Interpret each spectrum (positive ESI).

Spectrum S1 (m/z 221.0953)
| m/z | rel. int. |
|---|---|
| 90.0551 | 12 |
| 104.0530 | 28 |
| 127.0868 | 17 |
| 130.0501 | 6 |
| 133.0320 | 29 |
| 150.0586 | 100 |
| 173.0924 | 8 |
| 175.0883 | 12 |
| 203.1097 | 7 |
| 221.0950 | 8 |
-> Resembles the [M+H]+ spectrum of Glycyl-dl-methionine (CSCCC(NC(=O)CN)C(=O)O, m/z 207.0798); the precursor differs by +CH2. (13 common, 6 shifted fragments) Likely C8H16N2O3S, observed as [M+H]+. The scaffold is a hypothesis. Retention 0.5 min.
Annotated peaks: m/z 221.0950 precursor; m/z 173.0924 C7H13N2O3+ loss of CH4S; m/z 150.0586 C5H12NO2S+ loss of C3H5NO; m/z 133.0320 C5H9O2S+ loss of C3H8N2O; m/z 130.0501 C5H8NO3+ loss of C3H9NS; m/z 127.0868 C6H11N2O+ loss of C2H6O2S; m/z 104.0530 C4H10NS+; m/z 90.0551 C3H8NO2+

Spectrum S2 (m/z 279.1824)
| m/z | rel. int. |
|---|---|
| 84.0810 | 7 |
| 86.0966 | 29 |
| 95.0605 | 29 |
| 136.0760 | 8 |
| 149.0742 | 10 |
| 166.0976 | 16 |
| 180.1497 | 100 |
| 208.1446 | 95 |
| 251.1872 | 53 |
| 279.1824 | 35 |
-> Composition C14H23N4O2+; not identified further. Another ion of the same compound would help confirm this. (p = 0.95). Retention 1.6 min.
Annotated peaks: m/z 279.1824 precursor; m/z 251.1872 C13H23N4O+ loss of CO; m/z 208.1446 C11H18N3O+ loss of C3H5NO; m/z 180.1497 C10H18N3+ loss of C4H5NO2; m/z 166.0976 C8H12N3O+; m/z 136.0760 C8H10NO+; m/z 95.0605 C5H7N2+; m/z 86.0966 C5H12N+; m/z 84.0810 C5H10N+

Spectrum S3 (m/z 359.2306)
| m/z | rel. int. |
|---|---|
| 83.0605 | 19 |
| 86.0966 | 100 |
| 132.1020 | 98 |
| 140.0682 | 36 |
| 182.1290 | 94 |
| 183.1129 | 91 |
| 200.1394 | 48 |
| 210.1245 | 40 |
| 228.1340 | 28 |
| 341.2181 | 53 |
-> Ion C16H31N4O5+, likely [M+H]+ of C16H30N4O5; structure open. (p = 0.95). Retention 1.9 min.
Annotated peaks: m/z 341.2181 C16H29N4O4+ loss of H2O; m/z 228.1340 C10H18N3O3+; m/z 210.1245 C10H16N3O2+; m/z 200.1394 C9H18N3O2+; m/z 183.1129 C9H15N2O2+; m/z 182.1290 C9H16N3O+; m/z 132.1020 C6H14NO2+; m/z 86.0966 C5H12N+; m/z 83.0605 C4H7N2+

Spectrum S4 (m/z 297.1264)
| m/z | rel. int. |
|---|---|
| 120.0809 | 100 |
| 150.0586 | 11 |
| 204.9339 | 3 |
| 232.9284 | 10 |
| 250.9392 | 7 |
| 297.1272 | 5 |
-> Neutral formula C14H20N2O3S ([M+H]+); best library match H-Phe-Met-OH, SMILES C(CCSC)(NC(=O)C(N)Cc1ccccc1)C(=O)O. No standard was run, so an isomer is possible. Class: Organic acids and derivatives / Carboxylic acids and derivatives. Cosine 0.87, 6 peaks. Retention 2.1 min.
Annotated peaks: m/z 297.1272 precursor; m/z 150.0586 C5H12NO2S+ (piece *NC(CCSC)C(=O)O); m/z 120.0809 C8H10N+ phenylalanine immonium

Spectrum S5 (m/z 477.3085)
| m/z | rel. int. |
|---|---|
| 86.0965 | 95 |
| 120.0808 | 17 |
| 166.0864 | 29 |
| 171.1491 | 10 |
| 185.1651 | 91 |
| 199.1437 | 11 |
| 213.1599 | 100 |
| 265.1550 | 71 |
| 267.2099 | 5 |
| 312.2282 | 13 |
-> Ion C25H41N4O5+, likely [M+H]+ of C25H40N4O5; structure open. Likely class: Polypeptides. (p = 1.00). Retention 3.0 min.
Candidates for C25H40N4O5 [M+H]+, with the chance of each: CC(C)CC(N)C(=O)NC(C(=O)NC(C(=O)NC(Cc1ccccc1)C(=O)O)C(C)C)C(C)C (in silico) 0.11; CCC(C)C(N)C(=O)NC(C(=O)NC(C(=O)NC(Cc1ccccc1)C(=O)O)C(C)C)C(C)C (in silico) 0.07; none of these 0.82
Annotated peaks: m/z 312.2282 C16H30N3O3+; m/z 267.2099 C20H27+; m/z 265.1550 C14H21N2O3+; m/z 213.1599 C11H21N2O2+; m/z 199.1437 C10H19N2O2+; m/z 185.1651 C10H21N2O+; m/z 171.1491 C9H19N2O+; m/z 166.0864 C9H12NO2+; m/z 120.0808 C8H10N+; m/z 86.0965 C5H12N+

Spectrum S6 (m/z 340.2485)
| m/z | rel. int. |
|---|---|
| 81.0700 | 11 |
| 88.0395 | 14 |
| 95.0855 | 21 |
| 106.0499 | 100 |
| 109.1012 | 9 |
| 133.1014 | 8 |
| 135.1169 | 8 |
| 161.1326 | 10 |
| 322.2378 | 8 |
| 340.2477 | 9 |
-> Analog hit: FA 15:1 amide of serine | [M+H]+ | delta +12.0000 | +C. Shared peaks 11, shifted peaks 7. That gives C19H33NO4 ([M+H]+). The formula is firmer than the structure. Retention 4.5 min.
Annotated peaks: m/z 340.2477 precursor; m/z 322.2378 C19H32NO3+ loss of H2O; m/z 161.1326 C12H17+; m/z 135.1169 C10H15+; m/z 133.1014 C10H13+; m/z 109.1012 C8H13+; m/z 106.0499 C3H8NO3+; m/z 95.0855 C7H11+; m/z 88.0395 C3H6NO2+; m/z 81.0700 C6H9+

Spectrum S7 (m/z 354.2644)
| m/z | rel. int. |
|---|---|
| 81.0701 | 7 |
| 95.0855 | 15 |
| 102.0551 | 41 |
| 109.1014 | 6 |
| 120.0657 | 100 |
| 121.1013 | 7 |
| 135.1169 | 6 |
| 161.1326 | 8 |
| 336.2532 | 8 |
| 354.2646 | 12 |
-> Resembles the [M+H]+ spectrum of FA 19:2 amide of threonine (m/z 396.3108); the precursor differs by -C3H6. 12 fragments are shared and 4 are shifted. Likely C20H35NO4, observed as [M+H]+. Reads as C3H6 fewer (shorter chain). The link is tentative. Retention 4.7 min.
Annotated peaks: m/z 354.2646 precursor; m/z 336.2532 C20H34NO3+ loss of H2O; m/z 161.1326 C12H17+; m/z 135.1169 C10H15+; m/z 121.1013 C9H13+; m/z 120.0657 C4H10NO3+; m/z 109.1014 C8H13+; m/z 102.0551 C4H8NO2+; m/z 95.0855 C7H11+; m/z 81.0701 C6H9+

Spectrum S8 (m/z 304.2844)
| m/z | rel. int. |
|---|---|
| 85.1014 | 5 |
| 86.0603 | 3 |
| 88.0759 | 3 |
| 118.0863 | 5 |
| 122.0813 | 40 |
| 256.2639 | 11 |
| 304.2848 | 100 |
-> Composition C17H38NO3+; not identified further. Likely class: Organonitrogen compounds. (p = 0.99). Retention 5.1 min.
Annotated peaks: m/z 304.2848 precursor; m/z 256.2639 C16H34NO+ loss of CH4O2; m/z 122.0813 C4H12NO3+; m/z 118.0863 C5H12NO2+; m/z 88.0759 C4H10NO+; m/z 86.0603 C4H8NO+; m/z 85.1014 C6H13+

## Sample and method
Organism or sample type: Bacillus subtilis
Acquired on: Q Exactive
Study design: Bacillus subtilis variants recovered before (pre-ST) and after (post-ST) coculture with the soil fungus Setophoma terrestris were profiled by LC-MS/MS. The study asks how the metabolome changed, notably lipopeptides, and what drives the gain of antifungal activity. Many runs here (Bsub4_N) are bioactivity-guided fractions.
Project: Bacillus-Fungus interaction IV
MassIVE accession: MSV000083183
